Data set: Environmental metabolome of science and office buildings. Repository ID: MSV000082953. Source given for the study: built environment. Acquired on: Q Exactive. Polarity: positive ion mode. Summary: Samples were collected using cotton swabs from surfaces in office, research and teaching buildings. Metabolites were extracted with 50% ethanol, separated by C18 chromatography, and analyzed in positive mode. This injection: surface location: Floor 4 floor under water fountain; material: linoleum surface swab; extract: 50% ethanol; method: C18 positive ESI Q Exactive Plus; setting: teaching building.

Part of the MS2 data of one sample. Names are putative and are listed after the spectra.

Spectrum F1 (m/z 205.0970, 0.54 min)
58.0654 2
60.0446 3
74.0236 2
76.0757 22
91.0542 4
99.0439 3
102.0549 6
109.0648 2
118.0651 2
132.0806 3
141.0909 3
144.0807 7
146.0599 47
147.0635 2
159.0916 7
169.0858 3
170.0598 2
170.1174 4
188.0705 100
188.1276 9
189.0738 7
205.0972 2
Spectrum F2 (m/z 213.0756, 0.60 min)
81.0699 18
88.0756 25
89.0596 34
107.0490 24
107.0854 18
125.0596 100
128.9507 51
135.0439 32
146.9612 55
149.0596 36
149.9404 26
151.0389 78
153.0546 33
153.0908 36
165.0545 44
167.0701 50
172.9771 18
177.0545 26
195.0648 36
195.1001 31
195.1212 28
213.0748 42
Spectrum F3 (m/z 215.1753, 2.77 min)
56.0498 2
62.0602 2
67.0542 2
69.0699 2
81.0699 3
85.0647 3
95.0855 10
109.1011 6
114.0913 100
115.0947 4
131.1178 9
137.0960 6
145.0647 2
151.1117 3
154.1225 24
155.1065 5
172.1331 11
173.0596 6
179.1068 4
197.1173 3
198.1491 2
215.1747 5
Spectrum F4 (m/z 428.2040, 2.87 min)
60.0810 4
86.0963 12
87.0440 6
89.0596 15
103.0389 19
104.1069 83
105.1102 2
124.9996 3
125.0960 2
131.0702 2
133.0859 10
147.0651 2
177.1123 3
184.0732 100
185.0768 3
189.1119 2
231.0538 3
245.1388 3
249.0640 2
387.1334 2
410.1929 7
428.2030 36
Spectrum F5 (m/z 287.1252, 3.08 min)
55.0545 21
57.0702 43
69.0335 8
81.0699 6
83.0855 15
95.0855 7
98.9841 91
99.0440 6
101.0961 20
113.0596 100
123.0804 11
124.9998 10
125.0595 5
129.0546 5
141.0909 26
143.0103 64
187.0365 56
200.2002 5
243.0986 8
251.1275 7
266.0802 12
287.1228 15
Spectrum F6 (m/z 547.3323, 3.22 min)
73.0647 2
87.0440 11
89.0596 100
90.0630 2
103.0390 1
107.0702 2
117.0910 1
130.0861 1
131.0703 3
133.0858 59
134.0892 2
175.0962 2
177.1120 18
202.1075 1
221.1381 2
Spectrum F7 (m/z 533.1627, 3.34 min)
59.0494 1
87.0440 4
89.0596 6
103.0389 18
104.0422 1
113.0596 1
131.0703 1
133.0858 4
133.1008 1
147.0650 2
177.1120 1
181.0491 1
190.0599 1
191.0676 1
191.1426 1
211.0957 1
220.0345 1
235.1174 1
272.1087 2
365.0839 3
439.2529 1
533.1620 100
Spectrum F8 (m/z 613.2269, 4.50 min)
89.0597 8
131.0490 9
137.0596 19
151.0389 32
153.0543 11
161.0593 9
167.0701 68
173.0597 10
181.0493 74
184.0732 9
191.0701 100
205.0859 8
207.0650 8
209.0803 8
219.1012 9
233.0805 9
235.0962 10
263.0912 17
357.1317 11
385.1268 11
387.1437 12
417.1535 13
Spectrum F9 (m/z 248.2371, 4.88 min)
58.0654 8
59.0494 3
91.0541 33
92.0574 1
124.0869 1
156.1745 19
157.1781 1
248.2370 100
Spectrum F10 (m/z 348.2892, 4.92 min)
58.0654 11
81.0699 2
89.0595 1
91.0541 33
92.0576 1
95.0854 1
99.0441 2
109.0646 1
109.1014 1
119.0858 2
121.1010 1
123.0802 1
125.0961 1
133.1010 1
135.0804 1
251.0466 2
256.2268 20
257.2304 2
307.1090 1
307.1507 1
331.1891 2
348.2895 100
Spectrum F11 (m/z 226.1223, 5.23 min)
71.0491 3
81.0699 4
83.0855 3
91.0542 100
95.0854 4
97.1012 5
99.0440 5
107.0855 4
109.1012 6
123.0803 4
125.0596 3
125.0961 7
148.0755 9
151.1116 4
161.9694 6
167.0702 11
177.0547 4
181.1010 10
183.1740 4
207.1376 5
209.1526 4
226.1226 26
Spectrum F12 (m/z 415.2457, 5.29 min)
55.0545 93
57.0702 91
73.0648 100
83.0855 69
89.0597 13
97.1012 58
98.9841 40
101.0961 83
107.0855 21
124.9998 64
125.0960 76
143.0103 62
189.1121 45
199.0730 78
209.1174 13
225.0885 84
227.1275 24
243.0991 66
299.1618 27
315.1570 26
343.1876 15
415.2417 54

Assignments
F1 (205.0970): C11H13N2O2+; most likely C11H12N2O2 as [M+H]+. No structure assigned.
Peak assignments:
- 102.0549: C4H8NO2+ (loss of C7H5N)
- 144.0807: C10H10N+ (loss of CH3NO2)
- 146.0599: C9H8NO+ (loss of C2H5NO)
- 159.0916: C10H11N2+ (loss of CH2O2)
- 188.0705: C11H10NO2+ (loss of NH3)
- 205.0972: C11H13N2O2+ (precursor)
Candidates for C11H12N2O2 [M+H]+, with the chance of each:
- Tryptophan, NC(Cc1c[nH]c2ccccc12)C(=O)O: 41%
- 2-(1H-indol-3-ylmethylamino)acetic acid, O=C(O)CNCc1c[nH]c2ccccc12: 5%
- something else: 54%
F2 (213.0756): C10H13O5+; most likely C10H12O5 as [M+H]+. No structure assigned.
Peak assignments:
- 81.0699: C6H9+ (loss of C4H4O5)
- 89.0596: C4H9O2+ (loss of C6H4O3)
- 107.0490: C7H7O+ (loss of C3H6O4)
- 107.0854: C8H11+ (loss of C2H2O5)
- 125.0596: C7H9O2+ (loss of C3H4O3)
- 135.0439: C8H7O2+ (loss of C2H6O3)
- 149.0596: C9H9O2+ (loss of CH2O2 + H2O)
- 151.0389: C8H7O3+ (loss of C2H6O2)
- 153.0546: C8H9O3+ (loss of C2H4O2)
- 165.0545: C9H9O3+ (loss of CH4O2)
- 167.0701: C9H11O3+ (loss of CH2O2)
- 177.0545: C10H9O3+ (loss of 2 H2O)
- 195.0648: C10H11O4+ (loss of H2O)
- 213.0748: C10H13O5+ (precursor)
F3 (215.1753): Ion formula C11H23N2O2+; adduct and structure open.
Peak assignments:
- 95.0855: C7H11+ (loss of C4H12N2O2)
- 109.1011: C8H13+ (loss of C3H10N2O2)
- 114.0913: C6H12NO+ (loss of C5H11NO)
- 131.1178: C6H15N2O+ (loss of C5H8O)
- 137.0960: C9H13O+ (loss of C2H10N2O)
- 154.1225: C9H16NO+ (loss of C2H7NO)
- 155.1065: C9H15O2+ (loss of C2H8N2)
- 172.1331: C9H18NO2+ (loss of C2H5N)
- 215.1747: C11H23N2O2+ (precursor)
F4 (428.2040): [M+H]+ of LPC 9:1;O2, C17H34NO9P.
Peak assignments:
- 86.0963: C5H12N+
- 87.0440: C4H7O2+
- 89.0596: C4H9O2+
- 103.0389: C4H7O3+
- 104.1069: C5H14NO+
- 133.0859: C6H13O3+
- 184.0732: C5H15NO4P+
- 410.1929: C17H33NO8P+ (loss of H2O)
- 428.2030: C17H35NO9P+ (precursor)
F5 (287.1252): Ion formula C15H20NaO4+; adduct and structure open. This ion alone may not settle the call.
Peak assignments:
- 55.0545: C4H7+
- 57.0702: C4H9+
- 69.0335: C4H5O+
- 81.0699: C6H9+
- 83.0855: C6H11+
- 95.0855: C7H11+ (loss of C8H9NaO4)
- 99.0440: C5H7O2+ (loss of C10H13NaO2)
- 101.0961: C6H13O+ (loss of C9H7NaO3)
- 113.0596: C6H9O2+ (loss of C9H11NaO2)
- 123.0804: C8H11O+ (loss of C7H9NaO3)
- 125.0595: C7H9O2+ (loss of C8H11NaO2)
- 129.0546: C6H9O3+ (loss of C9H11NaO)
- 141.0909: C8H13O2+ (loss of C7H7NaO2)
- 143.0103: C7H4NaO2+ (loss of C8H16O2)
- 187.0365: C9H8NaO3+ (loss of C6H12O)
- 243.0986: C13H16NaO3+ (loss of C2H4O)
- 251.1275: C14H19O4+ (loss of CHNa)
- 287.1228: C15H20NaO4+ (precursor)
F6 (547.3323): Ion formula C24H51O13+; adduct and structure open.
Peak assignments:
- 87.0440: C4H7O2+
- 89.0596: C4H9O2+
- 133.0858: C6H13O3+
- 177.1120: C8H17O4+
F7 (533.1627): C24H30NaO12+; most likely C24H30O12 as [M+Na]+. No structure assigned.
Peak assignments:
- 59.0494: C3H7O+
- 87.0440: C4H7O2+
- 89.0596: C4H9O2+
- 103.0389: C4H7O3+
- 113.0596: C6H9O2+
- 131.0703: C6H11O3+
- 133.0858: C6H13O3+
- 133.1008: C10H13+
- 147.0650: C6H11O4+
- 177.1120: C8H17O4+
- 181.0491: C9H9O4+
- 191.0676: C9H12NaO3+
- 191.1426: C13H19O+
- 211.0957: C11H15O4+
- 235.1174: C10H19O6+
- 365.0839: C15H18NaO9+ (loss of C9H12O3)
- 533.1620: C24H30NaO12+ (precursor)
F8 (613.2269): C32H37O12+; most likely C32H36O12 as [M+H]+. No structure assigned. Likely class: Furanoid lignans.
Peak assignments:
- 89.0597: C4H9O2+
- 131.0490: C9H7O+
- 137.0596: C8H9O2+
- 151.0389: C8H7O3+
- 153.0543: C8H9O3+
- 161.0593: C10H9O2+
- 167.0701: C9H11O3+
- 173.0597: C11H9O2+
- 181.0493: C9H9O4+
- 191.0701: C11H11O3+
- 205.0859: C12H13O3+
- 207.0650: C11H11O4+
- 209.0803: C11H13O4+
- 219.1012: C13H15O3+
- 233.0805: C13H13O4+
- 235.0962: C13H15O4+
- 263.0912: C14H15O5+
- 385.1268: C21H21O7+
- 387.1437: C21H23O7+
- 417.1535: C22H25O8+ (loss of C10H12O4)
F9 (248.2371): Ion formula C17H30N+; adduct and structure open. Likely class: Benzene and substituted derivatives.
Peak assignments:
- 58.0654: C3H8N+ (loss of C14H22)
- 91.0541: C7H7+ (loss of C10H23N)
- 156.1745: C10H22N+ (loss of C7H8)
- 248.2370: C17H30N+ (precursor)
F10 (348.2892): C22H38NO2+; most likely C22H38NO2 as [M]+. No structure assigned.
Peak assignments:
- 58.0654: C3H8N+
- 81.0699: C6H9+
- 91.0541: C7H7+
- 95.0854: C7H11+
- 99.0441: C5H7O2+
- 109.0646: C7H9O+
- 119.0858: C9H11+
- 123.0802: C8H11O+
- 256.2268: C15H30NO2+ (loss of C7H8)
- 348.2895: C22H38NO2+ (precursor)
Candidates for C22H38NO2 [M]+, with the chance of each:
- C[N+](C)(CCCCCCCCCCCCC(=O)O)Cc1ccccc1 (in silico): 19%
- something else: 81%
F11 (226.1223): Ion formula C15H16NO+; adduct and structure open.
Peak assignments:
- 91.0542: C7H7+ (loss of C8H9NO)
- 107.0855: C8H11+ (loss of C7H5NO)
- 123.0803: C8H11O+ (loss of C7H5N)
- 148.0755: C9H10NO+ (loss of C6H6)
- 181.1010: C14H13+ (loss of CH3NO)
- 226.1226: C15H16NO+ (precursor)
F12 (415.2457): [M+H]+ of C18H39O8P; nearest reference CCCCOCCOP(=O)(OCCOCCCC)OCCOCCC(C)O, or a close isomer.
Peak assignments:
- 55.0545: C4H7+
- 57.0702: C4H9+
- 73.0648: C4H9O+
- 83.0855: C6H11+
- 89.0597: C4H9O2+
- 98.9841: H4O4P+
- 101.0961: C6H13O+
- 124.9998: C2H6O4P+
- 143.0103: C2H8O5P+
- 199.0730: C6H16O5P+
- 225.0885: C8H18O5P+ (loss of C10H22O3)
- 243.0991: C8H20O6P+ (loss of C10H20O2)
- 299.1618: C12H28O6P+ (loss of C6H12O2)
- 315.1570: C12H28O7P+ (loss of C6H12O)
- 343.1876: C14H32O7P+ (loss of C4H8O)
- 415.2417: C18H40O8P+ (precursor)
